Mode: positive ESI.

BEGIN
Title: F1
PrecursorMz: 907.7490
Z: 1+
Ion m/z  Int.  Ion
866.720  999  C55H96NO6+
907.746  193  C57H99N2O6+ (precursor)
842.720  153  C53H96NO6+
545.455  146  C35H61O4+
599.500  136
601.516  98
849.693  96  C55H93O6+
521.452  79  C28H61N2O6+
569.454  68
571.471  55  C37H63O4+
547.471  46  C35H63O4+
597.489  43  C39H65O4+
623.507  42
519.436  31
END
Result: Composition C57H99N2O6+; not identified further. This ion alone may not settle the call. RT 9.8 min.

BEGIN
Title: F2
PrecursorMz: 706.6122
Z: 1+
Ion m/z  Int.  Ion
369.350  999  C27H45+
706.612  593  C47H80NO3+ (precursor)
579.533  433  C40H69NO+•
367.335  307  C27H43+
385.348  145  C27H45O+
694.537  81
478.387  70
303.231  65  C20H31O2+
671.575  48  C47H75O2+
689.583  45  C47H77O3+
161.132  39
321.243  38
147.117  37
694.602  34
END
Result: Composition C47H80NO3+; not identified further. Class: Steroids and steroid derivatives. RT 9.8 min.

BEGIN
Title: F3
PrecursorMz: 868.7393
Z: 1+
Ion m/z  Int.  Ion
868.737  999  C55H98NO6+ (precursor)
573.488  194  C37H65O4+
571.472  144  C37H63O4+
597.487  141  C39H65O4+
851.711  122  C55H95O6+
792.706  57  C49H94NO6+
599.503  43  C39H67O4+
547.472  42  C35H63O4+
521.456  24  C33H61O4+
575.502  23  C37H67O4+
261.221  13  C18H29O+
519.440  12  C33H59O4+
337.274  12  C21H37O3+
833.700  12  C55H93O5+
END
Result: Composition C55H98NO6+; not identified further. Class: Glycerolipids. RT 9.9 min.

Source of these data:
Organism: Mus musculus
Material: plasma
Treatment: maternal Western diet plus BPA
Time: 10 months
Study: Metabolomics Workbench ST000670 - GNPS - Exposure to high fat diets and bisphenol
